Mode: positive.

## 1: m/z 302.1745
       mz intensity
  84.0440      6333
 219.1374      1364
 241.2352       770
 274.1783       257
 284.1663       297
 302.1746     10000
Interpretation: The ion is C18H24NO3+. RT 448 s.
Peak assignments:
  m/z 84.0440 C4H6NO+
  m/z 219.1374 C14H19O2+ (C4H5NO lost)
  m/z 274.1783 C17H24NO2+ (CO lost)
  m/z 302.1746 C18H24NO3+ precursor

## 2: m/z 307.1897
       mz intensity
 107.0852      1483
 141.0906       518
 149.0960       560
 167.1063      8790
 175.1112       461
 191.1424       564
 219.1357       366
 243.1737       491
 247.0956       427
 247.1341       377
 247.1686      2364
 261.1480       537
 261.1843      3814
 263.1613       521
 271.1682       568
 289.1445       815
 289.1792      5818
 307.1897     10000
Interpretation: The ion is C18H27O4+. RT 323 s.
Peak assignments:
  m/z 107.0852 C8H11+
  m/z 141.0906 C8H13O2+ (C10H14O2 lost)
  m/z 149.0960 C10H13O+ (C8H14O3 lost)
  m/z 167.1063 C10H15O2+ (C8H12O2 lost)
  m/z 175.1112 C12H15O+ (C6H12O3 lost)
  m/z 191.1424 C13H19O+ (C5H8O3 lost)
  m/z 243.1737 C17H23O+ (CH2O2 + H2O lost)
  m/z 247.1686 C16H23O2+ (C2H4O2 lost)
  m/z 261.1480 C16H21O3+ (C2H6O lost)
  m/z 261.1843 C17H25O2+ (CH2O2 lost)
  m/z 271.1682 C18H23O2+ (2 H2O lost)
  m/z 289.1792 C18H25O3+ (H2O lost)
  m/z 307.1897 C18H27O4+ precursor

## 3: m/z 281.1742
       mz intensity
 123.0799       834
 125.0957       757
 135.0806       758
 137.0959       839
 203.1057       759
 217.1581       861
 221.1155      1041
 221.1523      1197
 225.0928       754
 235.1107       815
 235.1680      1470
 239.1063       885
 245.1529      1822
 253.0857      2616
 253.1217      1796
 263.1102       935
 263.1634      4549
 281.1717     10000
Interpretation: The ion is C16H25O4+. RT 410 s.
Peak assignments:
  m/z 123.0799 C8H11O+ (C8H14O3 lost)
  m/z 125.0957 C8H13O+ (C8H12O3 lost)
  m/z 135.0806 C9H11O+ (C7H14O3 lost)
  m/z 137.0959 C9H13O+ (C7H12O3 lost)
  m/z 203.1057 C13H15O2+ (C3H10O2 lost)
  m/z 217.1581 C15H21O+ (CH2O2 + H2O lost)
  m/z 221.1155 C13H17O3+ (C3H8O lost)
  m/z 221.1523 C14H21O2+ (C2H4O2 lost)
  m/z 235.1680 C15H23O2+ (CH2O2 lost)
  m/z 245.1529 C16H21O2+ (2 H2O lost)
  m/z 263.1634 C16H23O3+ (H2O lost)
  m/z 281.1717 C16H25O4+ precursor

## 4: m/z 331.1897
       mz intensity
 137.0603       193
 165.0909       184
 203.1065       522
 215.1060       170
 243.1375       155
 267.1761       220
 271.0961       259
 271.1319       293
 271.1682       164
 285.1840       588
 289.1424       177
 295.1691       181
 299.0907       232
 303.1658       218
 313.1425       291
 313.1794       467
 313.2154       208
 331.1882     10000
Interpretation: The ion is C20H27O4+. RT 446 s.
Peak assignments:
  m/z 165.0909 C10H13O2+ (C10H14O2 lost)
  m/z 203.1065 C13H15O2+ (C7H12O2 lost)
  m/z 215.1060 C14H15O2+ (C6H12O2 lost)
  m/z 243.1375 C16H19O2+ (C4H8O2 lost)
  m/z 271.1319 C17H19O3+ (C3H8O lost)
  m/z 271.1682 C18H23O2+ (C2H4O2 lost)
  m/z 285.1840 C19H25O2+ (CH2O2 lost)
  m/z 289.1424 C17H21O4+ (C3H6 lost)
  m/z 295.1691 C20H23O2+ (2 H2O lost)
  m/z 313.1794 C20H25O3+ (H2O lost)
  m/z 331.1882 C20H27O4+ precursor

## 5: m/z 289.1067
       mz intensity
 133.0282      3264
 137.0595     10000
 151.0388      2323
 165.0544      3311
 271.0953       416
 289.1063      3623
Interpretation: Likely formula C16H16O5 ([M+H]+, ion C16H17O5+). Likely class: Stilbenes. RT 326 s.
Candidates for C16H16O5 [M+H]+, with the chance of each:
  1,2-bis(4-hydroxy-3-methoxyphenyl)ethanone, COc1cc(CC(=O)c2ccc(O)c(OC)c2)ccc1O (0.23)
  COc1ccc(C(=O)Cc2ccc(O)c(OC)c2)c(O)c1 (0.03)
  something else (0.74)
Peak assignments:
  m/z 133.0282 C8H5O2+ (C8H12O3 lost)
  m/z 137.0595 C8H9O2+ (C8H8O3 lost)
  m/z 151.0388 C8H7O3+ (C8H10O2 lost)
  m/z 165.0544 C9H9O3+ (C7H8O2 lost)
  m/z 271.0953 C16H15O4+ (H2O lost)
  m/z 289.1063 C16H17O5+ precursor

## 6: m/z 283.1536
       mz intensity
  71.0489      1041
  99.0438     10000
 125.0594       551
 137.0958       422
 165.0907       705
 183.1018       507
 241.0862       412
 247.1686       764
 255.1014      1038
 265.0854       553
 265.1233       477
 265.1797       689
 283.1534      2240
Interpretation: The ion is C15H23O5+. RT 416 s.
Candidates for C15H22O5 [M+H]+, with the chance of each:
  artemisinin, CC1CCC2C(C)C(=O)OC3OC4(C)CCC1C32OO4 (0.08)
  2,5,8,11,14-Pentadecanepentone, CC(=O)CCC(=O)CCC(=O)CCC(=O)CCC(C)=O (0.05)
  something else (0.87)
Peak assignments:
  m/z 71.0489 C4H7O+
  m/z 99.0438 C5H7O2+ (C10H16O3 lost)
  m/z 125.0594 C7H9O2+ (C8H14O3 lost)
  m/z 137.0958 C9H13O+ (C6H10O4 lost)
  m/z 165.0907 C10H13O2+ (C5H10O3 lost)
  m/z 183.1018 C10H15O3+ (C5H8O2 lost)
  m/z 283.1534 C15H23O5+ precursor

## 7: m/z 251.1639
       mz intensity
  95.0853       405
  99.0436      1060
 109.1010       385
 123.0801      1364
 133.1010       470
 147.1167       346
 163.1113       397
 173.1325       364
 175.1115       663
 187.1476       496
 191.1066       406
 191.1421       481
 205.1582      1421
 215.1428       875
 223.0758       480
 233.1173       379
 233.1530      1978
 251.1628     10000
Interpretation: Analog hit: parthenolide | C=C1C(=O)OC2C1CCC(C)=CCCC1(C)OC21 | [M+H]+ | delta +2.0157 | +H2. Ion C15H23O3+, neutral C15H22O3. The scaffold is a hypothesis. RT 426 s.
Peak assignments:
  m/z 95.0853 C7H11+ (C8H12O3 lost)
  m/z 109.1010 C8H13+ (C7H10O3 lost)
  m/z 123.0801 C8H11O+ (C7H12O2 lost)
  m/z 133.1010 C10H13+ (C5H10O3 lost)
  m/z 147.1167 C11H15+ (C4H8O3 lost)
  m/z 163.1113 C11H15O+ (C4H8O2 lost)
  m/z 173.1325 C13H17+ (C2H6O3 lost)
  m/z 175.1115 C12H15O+ (C3H8O2 lost)
  m/z 187.1476 C14H19+ (CH2O2 + H2O lost)
  m/z 191.1066 C12H15O2+ (C3H8O lost)
  m/z 191.1421 C13H19O+ (C2H4O2 lost)
  m/z 205.1582 C14H21O+ (CH2O2 lost)
  m/z 215.1428 C15H19O+ (2 H2O lost)
  m/z 233.1530 C15H21O2+ (H2O lost)
  m/z 251.1628 C15H23O3+ precursor

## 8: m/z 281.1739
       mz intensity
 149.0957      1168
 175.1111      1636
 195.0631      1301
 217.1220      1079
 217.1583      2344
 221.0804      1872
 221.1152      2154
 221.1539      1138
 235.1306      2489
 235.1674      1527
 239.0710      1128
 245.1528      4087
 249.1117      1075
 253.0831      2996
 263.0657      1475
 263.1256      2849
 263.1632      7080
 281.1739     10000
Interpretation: The ion is C16H25O4+. RT 361 s.
Peak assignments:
  m/z 149.0957 C10H13O+ (C6H12O3 lost)
  m/z 175.1111 C12H15O+ (C4H10O3 lost)
  m/z 217.1220 C14H17O2+ (C2H8O2 lost)
  m/z 217.1583 C15H21O+ (CH2O2 + H2O lost)
  m/z 245.1528 C16H21O2+ (2 H2O lost)
  m/z 263.1632 C16H23O3+ (H2O lost)
  m/z 281.1739 C16H25O4+ precursor

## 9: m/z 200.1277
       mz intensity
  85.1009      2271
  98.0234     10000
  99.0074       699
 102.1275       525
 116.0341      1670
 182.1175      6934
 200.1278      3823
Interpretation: Likely formula C10H17NO3 ([M+H]+, ion C10H18NO3+). Likely class: Fatty Acyls. RT 380 s.
Candidates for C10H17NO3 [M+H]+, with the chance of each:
  4-(hexylamino)-4-oxobut-2-enoic acid, CCCCCCNC(=O)C=CC(=O)O (0.13)
  4-(2-ethylbutylamino)-4-oxobut-2-enoic acid, CCC(CC)CNC(=O)C=CC(=O)O (0.03)
  something else (0.84)
Peak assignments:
  m/z 85.1009 C6H13+ (C4H5NO3 lost)
  m/z 98.0234 C4H4NO2+ (C6H14O lost)
  m/z 99.0074 C4H3O3+ (C6H15N lost)
  m/z 102.1275 C6H16N+ (C4H2O3 lost)
  m/z 116.0341 C4H6NO3+ (C6H12 lost)
  m/z 182.1175 C10H16NO2+ (H2O lost)
  m/z 200.1278 C10H18NO3+ precursor

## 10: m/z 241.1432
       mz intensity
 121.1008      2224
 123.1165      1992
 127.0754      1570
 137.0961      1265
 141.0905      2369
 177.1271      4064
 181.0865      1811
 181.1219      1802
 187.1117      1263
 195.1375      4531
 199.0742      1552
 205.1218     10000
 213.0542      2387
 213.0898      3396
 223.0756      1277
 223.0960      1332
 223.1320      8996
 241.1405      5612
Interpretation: Likely formula C13H20O4 ([M+H]+, ion C13H21O4+). RT 303 s.
Peak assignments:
  m/z 121.1008 C9H13+ (C4H8O4 lost)
  m/z 123.1165 C9H15+ (C4H6O4 lost)
  m/z 127.0754 C7H11O2+ (C6H10O2 lost)
  m/z 137.0961 C9H13O+ (C4H8O3 lost)
  m/z 141.0905 C8H13O2+ (C5H8O2 lost)
  m/z 177.1271 C12H17O+ (CH2O2 + H2O lost)
  m/z 181.1219 C11H17O2+ (C2H4O2 lost)
  m/z 187.1117 C13H15O+ (3 H2O lost)
  m/z 195.1375 C12H19O2+ (CH2O2 lost)
  m/z 205.1218 C13H17O2+ (2 H2O lost)
  m/z 223.1320 C13H19O3+ (H2O lost)
  m/z 241.1405 C13H21O4+ precursor

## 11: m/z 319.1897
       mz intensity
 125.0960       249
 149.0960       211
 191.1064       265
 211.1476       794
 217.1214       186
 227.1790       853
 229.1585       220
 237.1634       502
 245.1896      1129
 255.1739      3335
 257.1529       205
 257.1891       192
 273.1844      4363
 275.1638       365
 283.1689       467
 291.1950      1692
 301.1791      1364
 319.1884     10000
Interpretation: The ion is C19H27O4+. RT 444 s.
Peak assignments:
  m/z 125.0960 C8H13O+ (C11H14O3 lost)
  m/z 149.0960 C10H13O+ (C9H14O3 lost)
  m/z 191.1064 C12H15O2+ (C7H12O2 lost)
  m/z 211.1476 C16H19+ (C3H8O4 lost)
  m/z 217.1214 C14H17O2+ (C5H10O2 lost)
  m/z 227.1790 C17H23+ (C2H4O4 lost)
  m/z 229.1585 C16H21O+ (C3H6O3 lost)
  m/z 237.1634 C18H21+ (CH6O4 lost)
  m/z 245.1896 C17H25O+ (C2H2O3 lost)
  m/z 255.1739 C18H23O+ (CH2O2 + H2O lost)
  m/z 257.1529 C17H21O2+ (C2H6O2 lost)
  m/z 257.1891 C18H25O+ (CH2O3 lost)
  m/z 273.1844 C18H25O2+ (CH2O2 lost)
  m/z 275.1638 C17H23O3+ (C2H4O lost)
  m/z 283.1689 C19H23O2+ (2 H2O lost)
  m/z 291.1950 C18H27O3+ (CO lost)
  m/z 301.1791 C19H25O3+ (H2O lost)
  m/z 319.1884 C19H27O4+ precursor

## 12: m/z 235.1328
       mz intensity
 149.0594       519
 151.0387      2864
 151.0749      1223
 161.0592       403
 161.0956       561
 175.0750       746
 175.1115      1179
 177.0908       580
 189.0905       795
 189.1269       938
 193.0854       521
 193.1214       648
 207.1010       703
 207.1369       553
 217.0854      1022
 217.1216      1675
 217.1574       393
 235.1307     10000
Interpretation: The ion is C14H19O3+. RT 304 s.
Peak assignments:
  m/z 149.0594 C9H9O2+ (C5H10O lost)
  m/z 151.0387 C8H7O3+ (C6H12 lost)
  m/z 151.0749 C9H11O2+ (C5H8O lost)
  m/z 161.0592 C10H9O2+ (C4H10O lost)
  m/z 161.0956 C11H13O+ (C3H6O2 lost)
  m/z 175.0750 C11H11O2+ (C3H8O lost)
  m/z 175.1115 C12H15O+ (C2H4O2 lost)
  m/z 177.0908 C11H13O2+ (C3H6O lost)
  m/z 189.0905 C12H13O2+ (C2H6O lost)
  m/z 189.1269 C13H17O+ (CH2O2 lost)
  m/z 193.0854 C11H13O3+ (C3H6 lost)
  m/z 193.1214 C12H17O2+ (C2H2O lost)
  m/z 207.1010 C12H15O3+ (C2H4 lost)
  m/z 207.1369 C13H19O2+ (CO lost)
  m/z 217.1216 C14H17O2+ (H2O lost)
  m/z 235.1307 C14H19O3+ precursor

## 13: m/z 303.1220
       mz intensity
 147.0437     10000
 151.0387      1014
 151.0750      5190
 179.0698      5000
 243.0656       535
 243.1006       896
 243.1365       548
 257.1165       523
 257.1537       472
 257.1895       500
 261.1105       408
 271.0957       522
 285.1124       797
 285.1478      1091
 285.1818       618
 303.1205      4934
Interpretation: The ion is C17H19O5+. RT 371 s.
Peak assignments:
  m/z 147.0437 C9H7O2+ (C8H12O3 lost)
  m/z 151.0387 C8H7O3+ (C9H12O2 lost)
  m/z 151.0750 C9H11O2+ (C8H8O3 lost)
  m/z 179.0698 C10H11O3+ (C7H8O2 lost)
  m/z 243.1006 C15H15O3+ (C2H4O2 lost)
  m/z 257.1165 C16H17O3+ (CH2O2 lost)
  m/z 261.1105 C15H17O4+ (C2H2O lost)
  m/z 271.0957 C16H15O4+ (CH4O lost)
  m/z 303.1205 C17H19O5+ precursor

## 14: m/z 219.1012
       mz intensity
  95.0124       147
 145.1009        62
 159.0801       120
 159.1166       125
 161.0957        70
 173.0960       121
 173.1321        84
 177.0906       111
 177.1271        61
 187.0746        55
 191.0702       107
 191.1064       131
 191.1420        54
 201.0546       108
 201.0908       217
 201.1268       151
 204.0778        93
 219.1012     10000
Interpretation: The ion is C13H15O3+. RT 312 s.
Peak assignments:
  m/z 95.0124 C5H3O2+ (C8H12O lost)
  m/z 145.1009 C11H13+ (C2H2O3 lost)
  m/z 159.0801 C11H11O+ (C2H4O2 lost)
  m/z 161.0957 C11H13O+ (C2H2O2 lost)
  m/z 173.0960 C12H13O+ (CH2O2 lost)
  m/z 177.0906 C11H13O2+ (C2H2O lost)
  m/z 187.0746 C12H11O2+ (CH4O lost)
  m/z 191.0702 C11H11O3+ (C2H4 lost)
  m/z 191.1064 C12H15O2+ (CO lost)
  m/z 201.0908 C13H13O2+ (H2O lost)
  m/z 204.0778 C12H12O3+•
  m/z 219.1012 C13H15O3+ precursor

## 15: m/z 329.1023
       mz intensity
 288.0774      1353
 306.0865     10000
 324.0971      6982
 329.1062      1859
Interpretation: Not annotated. RT 405 s.

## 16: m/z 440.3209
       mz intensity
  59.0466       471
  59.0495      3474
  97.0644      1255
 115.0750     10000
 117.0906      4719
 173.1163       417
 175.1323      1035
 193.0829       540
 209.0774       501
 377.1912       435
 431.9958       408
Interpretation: Likely formula C21H42O8 ([M+NH4]+, ion C21H46NO8+). Likely class: Organooxygen compounds. RT 404 s.
Candidates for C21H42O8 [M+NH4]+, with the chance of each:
  CC(O)COC(C)COC(C)COC(C)COC(C)COC(C)COCC1CO1 (in silico) (0.11)
  CC(CO)OCC(C)OCC(C)OCC(C)OCC(C)OCC(C)OCC1CO1 (in silico) (0.04)
  something else (0.85)
Peak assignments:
  m/z 59.0495 C3H7O+
  m/z 97.0644 C6H9O+
  m/z 115.0750 C6H11O2+
  m/z 117.0906 C6H13O2+
  m/z 173.1163 C9H17O3+
  m/z 175.1323 C9H19O3+

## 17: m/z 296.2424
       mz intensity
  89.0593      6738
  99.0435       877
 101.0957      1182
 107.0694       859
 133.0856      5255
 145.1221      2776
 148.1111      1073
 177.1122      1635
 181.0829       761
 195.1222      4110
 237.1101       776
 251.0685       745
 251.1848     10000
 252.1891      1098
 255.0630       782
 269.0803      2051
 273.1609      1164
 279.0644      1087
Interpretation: Likely formula C14H30O5 ([M+NH4]+, ion C14H34NO5+). RT 305 s.
Candidates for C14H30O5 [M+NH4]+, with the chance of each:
  1-[2-[2-[2-(2-ethoxyethoxy)ethoxy]ethoxy]ethoxy]butane, CCCCOCCOCCOCCOCCOCC (0.36)
  something else (0.64)
Peak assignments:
  m/z 89.0593 C4H9O2+
  m/z 99.0435 C5H7O2+ (C9H27NO3 lost)
  m/z 101.0957 C6H13O+ (C8H21NO4 lost)
  m/z 107.0694 C4H11O3+ (C10H23NO2 lost)
  m/z 133.0856 C6H13O3+ (C8H21NO2 lost)
  m/z 145.1221 C8H17O2+ (C6H17NO3 lost)
  m/z 195.1222 C8H19O5+ (C6H15N lost)
  m/z 251.1848 C12H27O5+ (C2H7N lost)

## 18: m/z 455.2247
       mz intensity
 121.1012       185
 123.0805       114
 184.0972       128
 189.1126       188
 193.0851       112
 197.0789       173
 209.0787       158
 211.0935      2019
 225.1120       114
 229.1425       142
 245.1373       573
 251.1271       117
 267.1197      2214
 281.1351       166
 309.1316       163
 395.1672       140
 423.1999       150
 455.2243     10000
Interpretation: Likely formula C21H36O9 ([M+Na]+, ion C21H36NaO9+). RT 407 s.
Peak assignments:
  m/z 121.1012 C9H13+
  m/z 123.0805 C8H11O+
  m/z 193.0851 C11H13O3+
  m/z 209.0787 C9H14NaO4+
  m/z 211.0935 C9H16NaO4+
  m/z 225.1120 C12H17O4+
  m/z 229.1425 C12H21O4+
  m/z 245.1373 C12H21O5+
  m/z 251.1271 C14H19O4+
  m/z 267.1197 C12H20NaO5+ (C9H16O4 lost)
  m/z 281.1351 C13H22NaO5+ (C8H14O4 lost)
  m/z 395.1672 C18H28NaO8+ (C3H8O lost)
  m/z 455.2243 C21H36NaO9+ precursor

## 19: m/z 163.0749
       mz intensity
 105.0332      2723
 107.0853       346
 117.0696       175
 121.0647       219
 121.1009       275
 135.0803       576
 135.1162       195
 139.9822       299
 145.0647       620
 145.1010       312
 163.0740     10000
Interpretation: The ion is C10H11O2+. RT 397 s.
Peak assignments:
  m/z 105.0332 C7H5O+ (C3H6O lost)
  m/z 107.0853 C8H11+ (C2O2 lost)
  m/z 117.0696 C9H9+ (CH2O2 lost)
  m/z 121.0647 C8H9O+ (C2H2O lost)
  m/z 135.0803 C9H11O+ (CO lost)
  m/z 145.0647 C10H9O+ (H2O lost)
  m/z 163.0740 C10H11O2+ precursor

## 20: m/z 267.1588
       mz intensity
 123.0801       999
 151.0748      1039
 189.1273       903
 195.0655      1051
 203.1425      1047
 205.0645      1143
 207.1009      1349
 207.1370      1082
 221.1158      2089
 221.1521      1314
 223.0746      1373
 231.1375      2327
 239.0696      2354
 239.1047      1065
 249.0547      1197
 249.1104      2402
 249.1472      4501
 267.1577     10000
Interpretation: The ion is C15H23O4+. RT 327 s.
Peak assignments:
  m/z 123.0801 C8H11O+ (C7H12O3 lost)
  m/z 151.0748 C9H11O2+ (C6H12O2 lost)
  m/z 189.1273 C13H17O+ (C2H6O3 lost)
  m/z 195.0655 C10H11O4+ (C5H12 lost)
  m/z 203.1425 C14H19O+ (CH2O2 + H2O lost)
  m/z 207.1009 C12H15O3+ (C3H8O lost)
  m/z 207.1370 C13H19O2+ (C2H4O2 lost)
  m/z 221.1158 C13H17O3+ (C2H6O lost)
  m/z 221.1521 C14H21O2+ (CH2O2 lost)
  m/z 231.1375 C15H19O2+ (2 H2O lost)
  m/z 249.1472 C15H21O3+ (H2O lost)
  m/z 267.1577 C15H23O4+ precursor

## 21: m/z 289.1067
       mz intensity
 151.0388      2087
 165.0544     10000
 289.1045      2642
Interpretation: Likely formula C16H16O5 ([M+H]+, ion C16H17O5+). RT 426 s.
Peak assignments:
  m/z 151.0388 C8H7O3+ (C8H10O2 lost)
  m/z 165.0544 C9H9O3+ (C7H8O2 lost)
  m/z 289.1045 C16H17O5+ precursor

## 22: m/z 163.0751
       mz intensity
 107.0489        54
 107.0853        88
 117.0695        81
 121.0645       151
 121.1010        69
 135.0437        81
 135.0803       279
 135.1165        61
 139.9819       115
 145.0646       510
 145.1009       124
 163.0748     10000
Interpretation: The ion is C10H11O2+. RT 269 s.
Peak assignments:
  m/z 107.0489 C7H7O+ (C3H4O lost)
  m/z 107.0853 C8H11+ (C2O2 lost)
  m/z 117.0695 C9H9+ (CH2O2 lost)
  m/z 121.0645 C8H9O+ (C2H2O lost)
  m/z 135.0437 C8H7O2+ (C2H4 lost)
  m/z 135.0803 C9H11O+ (CO lost)
  m/z 145.0646 C10H9O+ (H2O lost)
  m/z 163.0748 C10H11O2+ precursor

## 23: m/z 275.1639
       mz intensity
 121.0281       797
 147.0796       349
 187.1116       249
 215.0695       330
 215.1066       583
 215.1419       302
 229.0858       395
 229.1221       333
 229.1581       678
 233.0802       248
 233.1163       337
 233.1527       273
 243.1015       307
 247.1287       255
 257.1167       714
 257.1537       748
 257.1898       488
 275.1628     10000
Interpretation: Likely formula C17H22O3 ([M+H]+, ion C17H23O3+). RT 420 s.
Candidates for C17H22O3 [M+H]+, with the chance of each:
  Podocarpic acid, CC1(C(=O)O)CCCC2(C)c3cc(O)ccc3CCC12 (0.40)
  13-Hydroxy-8,11,13-podocarpatrien-18-oic acid, CC1(C(=O)O)CCCC2(C)c3ccc(O)cc3CCC12 (0.09)
  something else (0.51)
Peak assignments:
  m/z 121.0281 C7H5O2+ (C10H18O lost)
  m/z 147.0796 C10H11O+ (C7H12O2 lost)
  m/z 187.1116 C13H15O+ (C4H8O2 lost)
  m/z 215.1066 C14H15O2+ (C3H8O lost)
  m/z 215.1419 C15H19O+ (C2H4O2 lost)
  m/z 229.1221 C15H17O2+ (C2H6O lost)
  m/z 229.1581 C16H21O+ (CH2O2 lost)
  m/z 233.1163 C14H17O3+ (C3H6 lost)
  m/z 233.1527 C15H21O2+ (C2H2O lost)
  m/z 257.1537 C17H21O2+ (H2O lost)
  m/z 275.1628 C17H23O3+ precursor

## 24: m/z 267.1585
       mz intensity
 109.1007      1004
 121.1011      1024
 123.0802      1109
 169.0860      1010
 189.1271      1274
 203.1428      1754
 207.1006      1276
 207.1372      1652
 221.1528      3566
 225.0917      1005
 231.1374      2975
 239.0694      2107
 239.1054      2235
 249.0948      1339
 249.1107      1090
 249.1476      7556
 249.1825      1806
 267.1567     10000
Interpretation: The ion is C15H23O4+. RT 374 s.
Peak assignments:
  m/z 109.1007 C8H13+ (C7H10O4 lost)
  m/z 121.1011 C9H13+ (C6H10O4 lost)
  m/z 123.0802 C8H11O+ (C7H12O3 lost)
  m/z 169.0860 C9H13O3+ (C6H10O lost)
  m/z 189.1271 C13H17O+ (C2H6O3 lost)
  m/z 203.1428 C14H19O+ (CH2O2 + H2O lost)
  m/z 207.1006 C12H15O3+ (C3H8O lost)
  m/z 207.1372 C13H19O2+ (C2H4O2 lost)
  m/z 221.1528 C14H21O2+ (CH2O2 lost)
  m/z 231.1374 C15H19O2+ (2 H2O lost)
  m/z 249.1476 C15H21O3+ (H2O lost)
  m/z 267.1567 C15H23O4+ precursor

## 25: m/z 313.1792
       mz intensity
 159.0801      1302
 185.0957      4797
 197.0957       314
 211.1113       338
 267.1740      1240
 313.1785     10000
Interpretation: The ion is C20H25O3+. Likely class: Prenol lipids. RT 421 s.
Peak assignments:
  m/z 159.0801 C11H11O+ (C9H14O2 lost)
  m/z 185.0957 C13H13O+ (C7H12O2 lost)
  m/z 197.0957 C14H13O+ (C6H12O2 lost)
  m/z 211.1113 C15H15O+ (C5H10O2 lost)
  m/z 267.1740 C19H23O+ (CH2O2 lost)
  m/z 313.1785 C20H25O3+ precursor

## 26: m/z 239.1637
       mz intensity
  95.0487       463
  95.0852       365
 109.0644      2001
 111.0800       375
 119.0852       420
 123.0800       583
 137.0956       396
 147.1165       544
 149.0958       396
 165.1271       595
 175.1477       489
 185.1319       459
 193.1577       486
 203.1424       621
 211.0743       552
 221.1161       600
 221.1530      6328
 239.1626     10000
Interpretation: Likely formula C14H22O3 ([M+H]+, ion C14H23O3+). RT 393 s.
Peak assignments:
  m/z 95.0487 C6H7O+ (C8H16O2 lost)
  m/z 95.0852 C7H11+ (C7H12O3 lost)
  m/z 109.0644 C7H9O+ (C7H14O2 lost)
  m/z 111.0800 C7H11O+ (C7H12O2 lost)
  m/z 119.0852 C9H11+ (C5H12O3 lost)
  m/z 123.0800 C8H11O+ (C6H12O2 lost)
  m/z 137.0956 C9H13O+ (C5H10O2 lost)
  m/z 147.1165 C11H15+ (C3H8O3 lost)
  m/z 149.0958 C10H13O+ (C4H10O2 lost)
  m/z 165.1271 C11H17O+ (C3H6O2 lost)
  m/z 175.1477 C13H19+ (CH2O2 + H2O lost)
  m/z 185.1319 C14H17+ (3 H2O lost)
  m/z 193.1577 C13H21O+ (CH2O2 lost)
  m/z 203.1424 C14H19O+ (2 H2O lost)
  m/z 221.1530 C14H21O2+ (H2O lost)
  m/z 239.1626 C14H23O3+ precursor

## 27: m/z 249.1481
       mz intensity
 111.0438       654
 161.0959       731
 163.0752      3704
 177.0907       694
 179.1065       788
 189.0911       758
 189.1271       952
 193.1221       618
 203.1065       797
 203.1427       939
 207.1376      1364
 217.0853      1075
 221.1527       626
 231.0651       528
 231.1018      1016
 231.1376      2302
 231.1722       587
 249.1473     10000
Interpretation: The ion is C15H21O3+. RT 336 s.
Peak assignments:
  m/z 111.0438 C6H7O2+ (C9H14O lost)
  m/z 161.0959 C11H13O+ (C4H8O2 lost)
  m/z 163.0752 C10H11O2+ (C5H10O lost)
  m/z 177.0907 C11H13O2+ (C4H8O lost)
  m/z 179.1065 C11H15O2+ (C4H6O lost)
  m/z 189.0911 C12H13O2+ (C3H8O lost)
  m/z 189.1271 C13H17O+ (C2H4O2 lost)
  m/z 193.1221 C12H17O2+ (C3H4O lost)
  m/z 203.1065 C13H15O2+ (C2H6O lost)
  m/z 203.1427 C14H19O+ (CH2O2 lost)
  m/z 207.1376 C13H19O2+ (C2H2O lost)
  m/z 221.1527 C14H21O2+ (CO lost)
  m/z 231.1376 C15H19O2+ (H2O lost)
  m/z 249.1473 C15H21O3+ precursor

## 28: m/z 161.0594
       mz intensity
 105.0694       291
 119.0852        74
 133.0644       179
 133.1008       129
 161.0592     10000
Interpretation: The ion is C10H9O2+. RT 285 s.
Peak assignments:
  m/z 105.0694 C8H9+ (C2O2 lost)
  m/z 133.0644 C9H9O+ (CO lost)
  m/z 161.0592 C10H9O2+ precursor

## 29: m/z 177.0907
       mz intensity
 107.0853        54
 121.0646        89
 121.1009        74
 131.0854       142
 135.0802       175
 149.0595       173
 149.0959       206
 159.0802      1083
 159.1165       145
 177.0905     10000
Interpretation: The ion is C11H13O2+. RT 334 s.
Peak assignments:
  m/z 107.0853 C8H11+ (C3H2O2 lost)
  m/z 121.0646 C8H9O+ (C3H4O lost)
  m/z 121.1009 C9H13+ (C2O2 lost)
  m/z 131.0854 C10H11+ (CH2O2 lost)
  m/z 135.0802 C9H11O+ (C2H2O lost)
  m/z 149.0595 C9H9O2+ (C2H4 lost)
  m/z 149.0959 C10H13O+ (CO lost)
  m/z 159.0802 C11H11O+ (H2O lost)
  m/z 177.0905 C11H13O2+ precursor

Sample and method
Source given for the study: environmental samples
Instrument: LTQ Orbitrap Elite
Material: sea spray aerosol on filter
Data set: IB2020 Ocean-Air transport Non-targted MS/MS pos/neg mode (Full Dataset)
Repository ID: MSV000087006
